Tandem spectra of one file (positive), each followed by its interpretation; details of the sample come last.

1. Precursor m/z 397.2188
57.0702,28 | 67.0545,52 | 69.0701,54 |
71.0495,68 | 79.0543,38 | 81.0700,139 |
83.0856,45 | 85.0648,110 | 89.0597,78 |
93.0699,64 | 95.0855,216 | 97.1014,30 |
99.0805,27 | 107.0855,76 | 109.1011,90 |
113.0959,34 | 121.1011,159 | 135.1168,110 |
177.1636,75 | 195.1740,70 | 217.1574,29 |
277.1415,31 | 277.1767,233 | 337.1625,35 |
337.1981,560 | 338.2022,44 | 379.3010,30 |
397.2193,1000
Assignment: Ion C19H34NaO7+, likely [M+Na]+ of C19H34O7; structure open. (p = 0.94). RT = 300 s.
Fragment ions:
- m/z 57.0702 C4H9+
- m/z 67.0545 C5H7+
- m/z 69.0701 C5H9+
- m/z 71.0495 C4H7O+
- m/z 79.0543 C6H7+
- m/z 81.0700 C6H9+
- m/z 83.0856 C6H11+
- m/z 85.0648 C5H9O+
- m/z 89.0597 C4H9O2+
- m/z 93.0699 C7H9+
- m/z 95.0855 C7H11+
- m/z 97.1014 C7H13+
- m/z 99.0805 C6H11O+
- m/z 107.0855 C8H11+
- m/z 109.1011 C8H13+
- m/z 113.0959 C7H13O+
- m/z 121.1011 C9H13+
- m/z 135.1168 C10H15+
- m/z 177.1636 C13H21+
- m/z 195.1740 C13H23O+
- m/z 217.1574 C13H22NaO+
- m/z 277.1415 C14H22NaO4+
- m/z 277.1767 C15H26NaO3+
- m/z 337.1625 C16H26NaO6+ loss of C3H8O
- m/z 337.1981 C17H30NaO5+ loss of C2H4O2
- m/z 397.2193 C19H34NaO7+ precursor

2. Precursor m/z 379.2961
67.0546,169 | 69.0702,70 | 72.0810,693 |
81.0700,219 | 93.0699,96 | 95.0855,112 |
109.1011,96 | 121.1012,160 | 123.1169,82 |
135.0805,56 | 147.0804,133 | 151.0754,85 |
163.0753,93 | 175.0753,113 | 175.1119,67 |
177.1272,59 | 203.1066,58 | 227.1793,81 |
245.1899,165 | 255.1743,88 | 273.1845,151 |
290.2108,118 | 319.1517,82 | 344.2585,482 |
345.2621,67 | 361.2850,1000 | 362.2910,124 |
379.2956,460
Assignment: Ion C22H39N2O3+, likely [M+H]+ of C22H38N2O3; structure open. (p = 0.88). RT = 298 s.
Fragment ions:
- m/z 67.0546 C5H7+
- m/z 69.0702 C5H9+
- m/z 72.0810 C4H10N+
- m/z 81.0700 C6H9+
- m/z 93.0699 C7H9+
- m/z 95.0855 C7H11+
- m/z 109.1011 C8H13+
- m/z 121.1012 C9H13+
- m/z 123.1169 C9H15+
- m/z 135.0805 C9H11O+
- m/z 147.0804 C10H11O+
- m/z 151.0754 C9H11O2+
- m/z 163.0753 C10H11O2+
- m/z 175.0753 C11H11O2+
- m/z 175.1119 C12H15O+
- m/z 177.1272 C12H17O+
- m/z 203.1066 C13H15O2+
- m/z 245.1899 C17H25O+
- m/z 290.2108 C18H28NO2+ loss of C4H11NO
- m/z 344.2585 C22H34NO2+ loss of H2O + NH3
- m/z 361.2850 C22H37N2O2+ loss of H2O
- m/z 379.2956 C22H39N2O3+ precursor

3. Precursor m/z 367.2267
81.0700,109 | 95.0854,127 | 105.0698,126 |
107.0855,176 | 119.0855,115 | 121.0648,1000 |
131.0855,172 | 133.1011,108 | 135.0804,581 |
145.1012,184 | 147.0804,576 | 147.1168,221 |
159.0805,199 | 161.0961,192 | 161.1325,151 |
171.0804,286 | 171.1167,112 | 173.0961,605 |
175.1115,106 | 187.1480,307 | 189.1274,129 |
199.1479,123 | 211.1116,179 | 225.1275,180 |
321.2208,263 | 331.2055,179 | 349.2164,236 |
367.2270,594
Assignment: Ion formula C24H31O3+; adduct and structure open. Class: Steroids and steroid derivatives. (p = 1.00). RT = 295 s.
Fragment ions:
- m/z 81.0700 C6H9+
- m/z 95.0854 C7H11+
- m/z 105.0698 C8H9+
- m/z 107.0855 C8H11+
- m/z 119.0855 C9H11+
- m/z 121.0648 C8H9O+
- m/z 131.0855 C10H11+
- m/z 135.0804 C9H11O+
- m/z 145.1012 C11H13+
- m/z 147.0804 C10H11O+
- m/z 147.1168 C11H15+
- m/z 159.0805 C11H11O+
- m/z 161.0961 C11H13O+
- m/z 161.1325 C12H17+
- m/z 171.0804 C12H11O+
- m/z 171.1167 C13H15+
- m/z 173.0961 C12H13O+
- m/z 175.1115 C12H15O+
- m/z 187.1480 C14H19+
- m/z 189.1274 C13H17O+
- m/z 199.1479 C15H19+
- m/z 211.1116 C15H15O+
- m/z 225.1275 C16H17O+
- m/z 321.2208 C23H29O+ loss of CH2O2
- m/z 331.2055 C24H27O+ loss of 2 H2O
- m/z 349.2164 C24H29O2+ loss of H2O
- m/z 367.2270 C24H31O3+ precursor

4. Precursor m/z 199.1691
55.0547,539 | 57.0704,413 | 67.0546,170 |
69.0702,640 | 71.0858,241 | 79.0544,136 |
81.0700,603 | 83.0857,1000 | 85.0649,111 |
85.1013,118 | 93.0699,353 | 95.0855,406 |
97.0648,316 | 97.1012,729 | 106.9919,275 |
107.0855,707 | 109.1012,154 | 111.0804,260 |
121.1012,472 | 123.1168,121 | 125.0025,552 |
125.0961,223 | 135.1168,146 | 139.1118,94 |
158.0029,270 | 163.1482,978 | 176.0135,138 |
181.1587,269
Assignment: Ion formula C12H23O2+; adduct and structure open. (p = 1.00). RT = 309 s.
Fragment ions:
- m/z 55.0547 C4H7+
- m/z 57.0704 C4H9+
- m/z 67.0546 C5H7+
- m/z 69.0702 C5H9+
- m/z 71.0858 C5H11+
- m/z 79.0544 C6H7+
- m/z 81.0700 C6H9+
- m/z 83.0857 C6H11+
- m/z 85.0649 C5H9O+
- m/z 85.1013 C6H13+
- m/z 93.0699 C7H9+
- m/z 95.0855 C7H11+
- m/z 97.0648 C6H9O+
- m/z 97.1012 C7H13+
- m/z 107.0855 C8H11+ loss of C4H12O2
- m/z 109.1012 C8H13+ loss of C4H10O2
- m/z 111.0804 C7H11O+ loss of C5H12O
- m/z 121.1012 C9H13+ loss of C3H10O2
- m/z 123.1168 C9H15+ loss of C3H8O2
- m/z 125.0961 C8H13O+ loss of C4H10O
- m/z 135.1168 C10H15+ loss of C2H8O2
- m/z 139.1118 C9H15O+ loss of C3H8O
- m/z 163.1482 C12H19+ loss of 2 H2O
- m/z 181.1587 C12H21O+ loss of H2O

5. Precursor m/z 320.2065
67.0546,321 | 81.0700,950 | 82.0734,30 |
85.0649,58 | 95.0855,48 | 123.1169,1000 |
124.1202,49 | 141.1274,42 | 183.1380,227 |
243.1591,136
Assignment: Ion C15H30NO6+, likely [M+NH4]+ of C15H26O6; structure open. (p = 1.00). RT = 310 s.
Structure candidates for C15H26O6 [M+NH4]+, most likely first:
- 2,2-bis(acetyloxymethyl)heptyl acetate, CCCCCC(COC(C)=O)(COC(C)=O)COC(C)=O (0.32)
- (6,7-diacetyloxy-5-ethylheptyl) acetate, CCC(CCCCOC(C)=O)C(COC(C)=O)OC(C)=O (0.04)
- CCCCCCC(OC(C)=O)C(COC(C)=O)OC(C)=O (in silico) (0.04)
- other (0.60)
Fragment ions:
- m/z 67.0546 C5H7+
- m/z 81.0700 C6H9+
- m/z 85.0649 C5H9O+
- m/z 95.0855 C7H11+
- m/z 123.1169 C9H15+
- m/z 141.1274 C9H17O+
- m/z 183.1380 C11H19O2+
- m/z 243.1591 C13H23O4+ loss of C2H7NO2

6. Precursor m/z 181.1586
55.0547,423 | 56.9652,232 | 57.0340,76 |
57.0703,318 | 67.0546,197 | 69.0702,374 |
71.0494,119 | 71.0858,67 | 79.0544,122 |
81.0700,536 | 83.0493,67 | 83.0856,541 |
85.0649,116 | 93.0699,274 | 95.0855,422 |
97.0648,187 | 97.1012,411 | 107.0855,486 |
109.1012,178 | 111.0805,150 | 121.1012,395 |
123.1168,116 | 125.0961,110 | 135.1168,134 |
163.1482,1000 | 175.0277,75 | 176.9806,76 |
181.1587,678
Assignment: Ion formula C12H21O+; adduct and structure open. (p = 1.00). RT = 309 s.
Fragment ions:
- m/z 55.0547 C4H7+
- m/z 57.0340 C3H5O+
- m/z 57.0703 C4H9+
- m/z 67.0546 C5H7+
- m/z 69.0702 C5H9+
- m/z 71.0494 C4H7O+
- m/z 71.0858 C5H11+
- m/z 79.0544 C6H7+
- m/z 81.0700 C6H9+
- m/z 83.0493 C5H7O+ loss of C7H14
- m/z 83.0856 C6H11+ loss of C6H10O
- m/z 85.0649 C5H9O+ loss of C7H12
- m/z 93.0699 C7H9+ loss of C5H12O
- m/z 95.0855 C7H11+ loss of C5H10O
- m/z 97.0648 C6H9O+ loss of C6H12
- m/z 97.1012 C7H13+ loss of C5H8O
- m/z 107.0855 C8H11+ loss of C4H10O
- m/z 109.1012 C8H13+ loss of C4H8O
- m/z 111.0805 C7H11O+ loss of C5H10
- m/z 121.1012 C9H13+ loss of C3H8O
- m/z 123.1168 C9H15+ loss of C3H6O
- m/z 125.0961 C8H13O+ loss of C4H8
- m/z 135.1168 C10H15+ loss of C2H6O
- m/z 163.1482 C12H19+ loss of H2O
- m/z 181.1587 C12H21O+ precursor

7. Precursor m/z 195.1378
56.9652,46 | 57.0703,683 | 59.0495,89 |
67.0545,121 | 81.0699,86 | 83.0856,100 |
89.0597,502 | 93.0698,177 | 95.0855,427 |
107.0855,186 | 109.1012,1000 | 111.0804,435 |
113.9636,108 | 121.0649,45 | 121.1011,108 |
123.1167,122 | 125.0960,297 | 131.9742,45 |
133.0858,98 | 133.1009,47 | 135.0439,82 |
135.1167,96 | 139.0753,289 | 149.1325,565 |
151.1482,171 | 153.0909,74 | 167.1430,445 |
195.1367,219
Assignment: Ion formula C12H19O2+; adduct and structure open. (p = 1.00). RT = 306 s.
Fragment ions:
- m/z 57.0703 C4H9+
- m/z 59.0495 C3H7O+
- m/z 67.0545 C5H7+
- m/z 81.0699 C6H9+
- m/z 83.0856 C6H11+
- m/z 93.0698 C7H9+
- m/z 95.0855 C7H11+
- m/z 107.0855 C8H11+ loss of C4H8O2
- m/z 109.1012 C8H13+ loss of C4H6O2
- m/z 111.0804 C7H11O+ loss of C5H8O
- m/z 121.0649 C8H9O+ loss of C4H10O
- m/z 121.1011 C9H13+ loss of C3H6O2
- m/z 123.1167 C9H15+ loss of C3H4O2
- m/z 125.0960 C8H13O+ loss of C4H6O
- m/z 135.1167 C10H15+ loss of C2H4O2
- m/z 139.0753 C8H11O2+ loss of C4H8
- m/z 149.1325 C11H17+ loss of CH2O2
- m/z 151.1482 C11H19+ loss of CO2
- m/z 153.0909 C9H13O2+ loss of C3H6
- m/z 167.1430 C11H19O+ loss of CO
- m/z 195.1367 C12H19O2+ precursor

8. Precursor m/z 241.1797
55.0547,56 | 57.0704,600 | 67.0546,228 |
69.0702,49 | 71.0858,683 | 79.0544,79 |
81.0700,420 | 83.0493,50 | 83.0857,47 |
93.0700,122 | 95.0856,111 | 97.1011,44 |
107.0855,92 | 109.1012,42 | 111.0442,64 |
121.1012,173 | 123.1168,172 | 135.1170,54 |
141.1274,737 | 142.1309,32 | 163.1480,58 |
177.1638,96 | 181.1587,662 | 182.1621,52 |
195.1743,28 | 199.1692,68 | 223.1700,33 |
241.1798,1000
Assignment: Ion formula C14H25O3+; adduct and structure open. (p = 1.00). RT = 309 s.
Fragment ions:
- m/z 55.0547 C4H7+
- m/z 57.0704 C4H9+
- m/z 67.0546 C5H7+
- m/z 69.0702 C5H9+
- m/z 71.0858 C5H11+
- m/z 79.0544 C6H7+
- m/z 81.0700 C6H9+
- m/z 83.0493 C5H7O+
- m/z 83.0857 C6H11+
- m/z 93.0700 C7H9+
- m/z 95.0856 C7H11+
- m/z 97.1011 C7H13+
- m/z 107.0855 C8H11+
- m/z 109.1012 C8H13+
- m/z 111.0442 C6H7O2+
- m/z 121.1012 C9H13+
- m/z 123.1168 C9H15+
- m/z 135.1170 C10H15+
- m/z 141.1274 C9H17O+
- m/z 163.1480 C12H19+ loss of C2H6O3
- m/z 177.1638 C13H21+ loss of CH2O2 + H2O
- m/z 181.1587 C12H21O+ loss of C2H4O2
- m/z 199.1692 C12H23O2+ loss of C2H2O
- m/z 223.1700 C14H23O2+ loss of H2O
- m/z 241.1798 C14H25O3+ precursor

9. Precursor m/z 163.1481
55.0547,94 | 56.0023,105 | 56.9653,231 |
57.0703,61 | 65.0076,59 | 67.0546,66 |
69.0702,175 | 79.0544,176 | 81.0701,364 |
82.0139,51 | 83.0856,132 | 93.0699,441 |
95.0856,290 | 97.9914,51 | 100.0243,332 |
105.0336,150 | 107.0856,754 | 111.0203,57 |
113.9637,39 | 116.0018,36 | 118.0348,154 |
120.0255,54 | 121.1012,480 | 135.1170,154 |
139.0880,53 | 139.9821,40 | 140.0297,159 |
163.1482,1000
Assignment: Ion formula C12H19+; adduct and structure open. (p = 1.00). RT = 310 s.
Fragment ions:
- m/z 55.0547 C4H7+
- m/z 57.0703 C4H9+
- m/z 67.0546 C5H7+ loss of C7H12
- m/z 69.0702 C5H9+ loss of C7H10
- m/z 79.0544 C6H7+ loss of C6H12
- m/z 81.0701 C6H9+ loss of C6H10
- m/z 83.0856 C6H11+ loss of C6H8
- m/z 93.0699 C7H9+ loss of C5H10
- m/z 95.0856 C7H11+ loss of C5H8
- m/z 107.0856 C8H11+ loss of C4H8
- m/z 121.1012 C9H13+ loss of C3H6
- m/z 135.1170 C10H15+ loss of C2H4
- m/z 163.1482 C12H19+ precursor

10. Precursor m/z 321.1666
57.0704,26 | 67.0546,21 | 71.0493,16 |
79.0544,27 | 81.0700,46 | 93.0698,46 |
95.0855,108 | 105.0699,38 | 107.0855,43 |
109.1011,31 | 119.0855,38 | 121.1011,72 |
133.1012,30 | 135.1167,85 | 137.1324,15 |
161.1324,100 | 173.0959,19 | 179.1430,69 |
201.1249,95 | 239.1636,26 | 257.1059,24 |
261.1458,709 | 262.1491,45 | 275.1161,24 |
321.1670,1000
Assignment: Ion C16H26NaO5+, likely [M+Na]+ of C16H26O5; structure open. (p = 0.93). RT = 300 s.
Fragment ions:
- m/z 81.0700 C6H9+
- m/z 93.0698 C7H9+
- m/z 95.0855 C7H11+
- m/z 105.0699 C8H9+
- m/z 107.0855 C8H11+
- m/z 109.1011 C8H13+
- m/z 119.0855 C9H11+
- m/z 121.1011 C9H13+
- m/z 135.1167 C10H15+
- m/z 161.1324 C12H17+
- m/z 179.1430 C12H19O+
- m/z 201.1249 C12H18NaO+
- m/z 261.1458 C14H22NaO3+ loss of C2H4O2
- m/z 321.1670 C16H26NaO5+ precursor

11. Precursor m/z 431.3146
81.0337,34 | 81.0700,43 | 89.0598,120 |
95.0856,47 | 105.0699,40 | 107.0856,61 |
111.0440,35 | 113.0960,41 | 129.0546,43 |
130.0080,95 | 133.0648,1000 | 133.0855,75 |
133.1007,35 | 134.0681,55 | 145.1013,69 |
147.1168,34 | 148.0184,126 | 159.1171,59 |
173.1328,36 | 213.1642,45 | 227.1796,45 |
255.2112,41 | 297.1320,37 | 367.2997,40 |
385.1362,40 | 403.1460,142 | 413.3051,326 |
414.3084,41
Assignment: Ion formula C27H43O4+; adduct and structure open. Class: Steroids and steroid derivatives. (p = 1.00). RT = 312 s.
Fragment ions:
- m/z 81.0700 C6H9+
- m/z 95.0856 C7H11+
- m/z 107.0856 C8H11+
- m/z 113.0960 C7H13O+
- m/z 129.0546 C6H9O3+
- m/z 133.0648 C9H9O+
- m/z 145.1013 C11H13+
- m/z 159.1171 C12H15+
- m/z 213.1642 C16H21+
- m/z 227.1796 C17H23+
- m/z 255.2112 C19H27+
- m/z 367.2997 C26H39O+ loss of CH2O2 + H2O
- m/z 413.3051 C27H41O3+ loss of H2O

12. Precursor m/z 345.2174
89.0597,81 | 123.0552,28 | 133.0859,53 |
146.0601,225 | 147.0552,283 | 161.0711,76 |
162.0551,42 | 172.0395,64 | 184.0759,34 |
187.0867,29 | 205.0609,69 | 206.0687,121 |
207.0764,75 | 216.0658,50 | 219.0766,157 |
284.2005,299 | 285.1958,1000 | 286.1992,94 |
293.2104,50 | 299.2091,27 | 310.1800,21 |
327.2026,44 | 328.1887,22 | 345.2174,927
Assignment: Ion C20H29N2O3+, likely [M+H]+ of C20H28N2O3; structure open. (p = 0.86). RT = 310 s.
Fragment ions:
- m/z 146.0601 C9H8NO+
- m/z 147.0552 C8H7N2O+
- m/z 161.0711 C9H9N2O+
- m/z 162.0551 C9H8NO2+
- m/z 172.0395 C10H6NO2+
- m/z 205.0609 C10H9N2O3+
- m/z 206.0687 C10H10N2O3+•
- m/z 207.0764 C10H11N2O3+
- m/z 216.0658 C12H10NO3+
- m/z 219.0766 C11H11N2O3+
- m/z 284.2005 C19H26NO+ loss of CH3NO2
- m/z 285.1958 C18H25N2O+ loss of C2H4O2
- m/z 345.2174 C20H29N2O3+ precursor

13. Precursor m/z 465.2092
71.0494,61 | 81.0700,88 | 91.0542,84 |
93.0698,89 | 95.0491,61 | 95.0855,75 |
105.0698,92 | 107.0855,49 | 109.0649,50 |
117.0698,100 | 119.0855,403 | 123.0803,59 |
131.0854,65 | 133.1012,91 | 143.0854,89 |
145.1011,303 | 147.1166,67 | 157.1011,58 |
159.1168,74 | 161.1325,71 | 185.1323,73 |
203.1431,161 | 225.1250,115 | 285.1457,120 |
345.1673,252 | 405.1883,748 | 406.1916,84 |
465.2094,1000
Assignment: Ion C22H34NaO9+, likely [M+Na]+ of C22H34O9; structure open. (p = 0.97). RT = 302 s.
Fragment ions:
- m/z 71.0494 C4H7O+
- m/z 81.0700 C6H9+
- m/z 91.0542 C7H7+
- m/z 93.0698 C7H9+
- m/z 95.0491 C6H7O+
- m/z 95.0855 C7H11+
- m/z 105.0698 C8H9+
- m/z 107.0855 C8H11+
- m/z 109.0649 C7H9O+
- m/z 117.0698 C9H9+
- m/z 119.0855 C9H11+
- m/z 123.0803 C8H11O+
- m/z 131.0854 C10H11+
- m/z 143.0854 C11H11+
- m/z 145.1011 C11H13+
- m/z 147.1166 C11H15+
- m/z 157.1011 C12H13+
- m/z 159.1168 C12H15+
- m/z 161.1325 C12H17+
- m/z 185.1323 C14H17+
- m/z 203.1431 C14H19O+
- m/z 225.1250 C14H18NaO+
- m/z 285.1457 C16H22NaO3+
- m/z 345.1673 C18H26NaO5+
- m/z 405.1883 C20H30NaO7+ loss of C2H4O2
- m/z 465.2094 C22H34NaO9+ precursor

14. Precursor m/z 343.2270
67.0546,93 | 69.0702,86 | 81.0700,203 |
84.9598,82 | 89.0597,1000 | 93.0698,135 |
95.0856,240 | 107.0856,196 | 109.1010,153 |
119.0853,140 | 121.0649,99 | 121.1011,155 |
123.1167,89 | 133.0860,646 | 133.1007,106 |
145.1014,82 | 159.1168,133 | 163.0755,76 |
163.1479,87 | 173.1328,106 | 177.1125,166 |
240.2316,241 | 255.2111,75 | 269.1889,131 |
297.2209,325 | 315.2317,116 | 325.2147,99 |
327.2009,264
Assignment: Ion formula C22H31O3+; adduct and structure open. (p = 0.99). RT = 298 s.
Fragment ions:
- m/z 67.0546 C5H7+
- m/z 69.0702 C5H9+
- m/z 81.0700 C6H9+
- m/z 93.0698 C7H9+
- m/z 95.0856 C7H11+
- m/z 107.0856 C8H11+
- m/z 109.1010 C8H13+
- m/z 119.0853 C9H11+
- m/z 121.0649 C8H9O+
- m/z 121.1011 C9H13+
- m/z 123.1167 C9H15+
- m/z 145.1014 C11H13+
- m/z 159.1168 C12H15+
- m/z 163.0755 C10H11O2+
- m/z 163.1479 C12H19+
- m/z 173.1328 C13H17+
- m/z 255.2111 C19H27+ loss of C3H4O3
- m/z 269.1889 C19H25O+ loss of C3H6O2
- m/z 297.2209 C21H29O+ loss of CH2O2
- m/z 315.2317 C21H31O2+ loss of CO
- m/z 325.2147 C22H29O2+ loss of H2O

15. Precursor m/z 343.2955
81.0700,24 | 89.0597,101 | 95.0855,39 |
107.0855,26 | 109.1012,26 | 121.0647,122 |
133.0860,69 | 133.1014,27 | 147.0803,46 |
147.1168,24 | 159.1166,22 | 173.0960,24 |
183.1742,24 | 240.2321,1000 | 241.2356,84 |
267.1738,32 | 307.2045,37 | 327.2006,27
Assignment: Ion formula C19H39N2O3+; adduct and structure open. Class: Carboxylic acids and derivatives. (p = 1.00). RT = 303 s.
Fragment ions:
- m/z 121.0647 C8H9O+
- m/z 147.0803 C10H11O+
- m/z 240.2321 C15H30NO+

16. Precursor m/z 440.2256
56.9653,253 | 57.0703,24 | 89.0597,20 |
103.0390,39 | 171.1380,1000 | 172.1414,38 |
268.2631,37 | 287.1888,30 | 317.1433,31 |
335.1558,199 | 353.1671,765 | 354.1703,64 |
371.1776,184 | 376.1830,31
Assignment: No annotation. RT = 312 s

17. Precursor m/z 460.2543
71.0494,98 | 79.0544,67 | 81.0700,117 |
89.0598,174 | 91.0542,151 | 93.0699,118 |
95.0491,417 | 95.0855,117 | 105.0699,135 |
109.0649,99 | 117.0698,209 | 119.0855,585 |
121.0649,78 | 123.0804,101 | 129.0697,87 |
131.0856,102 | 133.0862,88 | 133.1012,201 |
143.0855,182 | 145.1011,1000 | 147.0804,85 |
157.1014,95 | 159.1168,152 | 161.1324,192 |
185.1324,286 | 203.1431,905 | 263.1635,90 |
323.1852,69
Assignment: Ion C22H38NO9+, likely [M+NH4]+ of C22H34O9; structure open. (p = 0.96). RT = 303 s.
Fragment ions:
- m/z 71.0494 C4H7O+
- m/z 79.0544 C6H7+
- m/z 81.0700 C6H9+
- m/z 89.0598 C4H9O2+
- m/z 91.0542 C7H7+
- m/z 93.0699 C7H9+
- m/z 95.0491 C6H7O+
- m/z 95.0855 C7H11+
- m/z 105.0699 C8H9+
- m/z 109.0649 C7H9O+
- m/z 117.0698 C9H9+
- m/z 119.0855 C9H11+
- m/z 121.0649 C8H9O+
- m/z 123.0804 C8H11O+
- m/z 129.0697 C10H9+
- m/z 131.0856 C10H11+
- m/z 143.0855 C11H11+
- m/z 145.1011 C11H13+
- m/z 147.0804 C10H11O+
- m/z 157.1014 C12H13+
- m/z 159.1168 C12H15+
- m/z 161.1324 C12H17+
- m/z 185.1324 C14H17+
- m/z 203.1431 C14H19O+
- m/z 263.1635 C16H23O3+
- m/z 323.1852 C18H27O5+

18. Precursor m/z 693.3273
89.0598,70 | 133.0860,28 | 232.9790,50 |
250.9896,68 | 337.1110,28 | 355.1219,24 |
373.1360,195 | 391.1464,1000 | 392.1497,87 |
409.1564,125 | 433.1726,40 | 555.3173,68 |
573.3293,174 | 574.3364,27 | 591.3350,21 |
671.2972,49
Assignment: Not annotated. RT = 314 s

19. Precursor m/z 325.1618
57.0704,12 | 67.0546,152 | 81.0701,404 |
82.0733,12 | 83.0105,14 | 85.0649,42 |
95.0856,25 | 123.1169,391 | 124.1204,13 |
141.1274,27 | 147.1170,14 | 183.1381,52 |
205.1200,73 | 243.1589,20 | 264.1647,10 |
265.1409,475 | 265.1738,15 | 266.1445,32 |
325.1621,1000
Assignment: Ion C15H26NaO6+, likely [M+Na]+ of C15H26O6; structure open. Class: Carboxylic acids and derivatives. (p = 1.00). RT = 309 s.
Structure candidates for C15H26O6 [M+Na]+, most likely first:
- (3,6-diacetyloxy-2,4-dimethylheptyl) acetate, CC(=O)OCC(C)C(OC(C)=O)C(C)CC(C)OC(C)=O (0.05)
- [(3R,4S,6R)-4,6-diacetyloxy-7-methyloctan-3-yl] acetate, CCC(OC(C)=O)C(CC(OC(C)=O)C(C)C)OC(C)=O (0.04)
- CCCCCC(OC(C)=O)C(CCOC(C)=O)OC(C)=O (in silico) (0.03)
- other (0.88)
Fragment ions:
- m/z 67.0546 C5H7+
- m/z 81.0701 C6H9+
- m/z 85.0649 C5H9O+
- m/z 95.0856 C7H11+
- m/z 123.1169 C9H15+
- m/z 141.1274 C9H17O+
- m/z 183.1381 C11H19O2+
- m/z 205.1200 C11H18NaO2+
- m/z 243.1589 C13H23O4+ loss of C2H3NaO2
- m/z 265.1409 C13H22NaO4+ loss of C2H4O2
- m/z 325.1621 C15H26NaO6+ precursor

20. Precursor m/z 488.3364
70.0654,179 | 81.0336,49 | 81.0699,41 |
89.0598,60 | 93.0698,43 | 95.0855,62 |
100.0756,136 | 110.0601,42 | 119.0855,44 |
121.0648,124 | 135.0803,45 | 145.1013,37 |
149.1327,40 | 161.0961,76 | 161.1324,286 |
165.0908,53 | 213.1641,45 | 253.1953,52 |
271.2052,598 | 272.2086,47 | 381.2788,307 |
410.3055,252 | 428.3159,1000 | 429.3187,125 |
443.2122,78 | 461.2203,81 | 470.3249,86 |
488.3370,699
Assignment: Ion formula C29H46NO5+; adduct and structure open. Class: Steroids and steroid derivatives. (p = 1.00). RT = 304 s.
Fragment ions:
- m/z 70.0654 C4H8N+
- m/z 81.0336 C5H5O+
- m/z 81.0699 C6H9+
- m/z 93.0698 C7H9+
- m/z 95.0855 C7H11+
- m/z 100.0756 C5H10NO+
- m/z 110.0601 C6H8NO+
- m/z 119.0855 C9H11+
- m/z 121.0648 C8H9O+
- m/z 135.0803 C9H11O+
- m/z 161.0961 C11H13O+
- m/z 161.1324 C12H17+
- m/z 165.0908 C10H13O2+
- m/z 213.1641 C16H21+
- m/z 253.1953 C19H25+
- m/z 271.2052 C19H27O+
- m/z 381.2788 C26H37O2+
- m/z 410.3055 C27H40NO2+ loss of C2H6O3
- m/z 428.3159 C27H42NO3+ loss of C2H4O2
- m/z 470.3249 C29H44NO4+ loss of H2O
- m/z 488.3370 C29H46NO5+ precursor

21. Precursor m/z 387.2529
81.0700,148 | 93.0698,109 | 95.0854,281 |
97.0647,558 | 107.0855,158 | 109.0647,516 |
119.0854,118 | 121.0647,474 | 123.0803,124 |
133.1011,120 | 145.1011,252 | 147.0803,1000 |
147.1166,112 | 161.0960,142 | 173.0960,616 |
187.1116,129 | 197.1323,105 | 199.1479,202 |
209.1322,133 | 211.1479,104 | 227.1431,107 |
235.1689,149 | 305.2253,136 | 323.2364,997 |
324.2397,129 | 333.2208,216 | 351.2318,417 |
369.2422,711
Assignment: Ion formula C24H35O4+; adduct and structure open. Class: Steroids and steroid derivatives. (p = 1.00). RT = 303 s.
Fragment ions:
- m/z 81.0700 C6H9+
- m/z 93.0698 C7H9+
- m/z 95.0854 C7H11+
- m/z 97.0647 C6H9O+
- m/z 107.0855 C8H11+
- m/z 109.0647 C7H9O+
- m/z 119.0854 C9H11+
- m/z 121.0647 C8H9O+
- m/z 123.0803 C8H11O+
- m/z 145.1011 C11H13+
- m/z 147.0803 C10H11O+
- m/z 147.1166 C11H15+
- m/z 161.0960 C11H13O+
- m/z 173.0960 C12H13O+
- m/z 187.1116 C13H15O+
- m/z 197.1323 C15H17+
- m/z 199.1479 C15H19+
- m/z 209.1322 C16H17+
- m/z 211.1479 C16H19+
- m/z 227.1431 C16H19O+
- m/z 235.1689 C15H23O2+
- m/z 305.2253 C23H29+ loss of CH6O4
- m/z 323.2364 C23H31O+ loss of CH2O2 + H2O
- m/z 333.2208 C24H29O+ loss of 3 H2O
- m/z 351.2318 C24H31O2+ loss of 2 H2O
- m/z 369.2422 C24H33O3+ loss of H2O

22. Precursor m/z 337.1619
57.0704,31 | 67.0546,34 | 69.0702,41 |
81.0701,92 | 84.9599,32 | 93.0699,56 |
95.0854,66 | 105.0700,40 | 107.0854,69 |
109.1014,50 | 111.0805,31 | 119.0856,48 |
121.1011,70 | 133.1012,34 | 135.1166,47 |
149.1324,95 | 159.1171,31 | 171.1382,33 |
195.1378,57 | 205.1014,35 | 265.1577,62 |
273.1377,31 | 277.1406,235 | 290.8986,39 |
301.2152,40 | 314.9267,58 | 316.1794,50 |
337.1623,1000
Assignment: Ion C16H26NaO6+, likely [M+Na]+ of C16H26O6; structure open. (p = 0.93). RT = 297 s.
Fragment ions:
- m/z 57.0704 C4H9+
- m/z 67.0546 C5H7+
- m/z 69.0702 C5H9+
- m/z 81.0701 C6H9+
- m/z 93.0699 C7H9+
- m/z 95.0854 C7H11+
- m/z 105.0700 C8H9+
- m/z 107.0854 C8H11+
- m/z 109.1014 C8H13+
- m/z 111.0805 C7H11O+
- m/z 119.0856 C9H11+
- m/z 121.1011 C9H13+
- m/z 135.1166 C10H15+
- m/z 149.1324 C11H17+
- m/z 159.1171 C12H15+
- m/z 171.1382 C10H19O2+
- m/z 195.1378 C12H19O2+
- m/z 277.1406 C14H22NaO4+ loss of C2H4O2
- m/z 337.1623 C16H26NaO6+ precursor

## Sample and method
Species: Homo sapiens
Acquired on: Q Exactive
Study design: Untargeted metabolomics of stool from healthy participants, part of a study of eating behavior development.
Sample metadata: clinical group: healthy; method: C18 RP-UHPLC, Q Exactive, positive mode; extract: ethanol-water (9:1); material: stool
Study: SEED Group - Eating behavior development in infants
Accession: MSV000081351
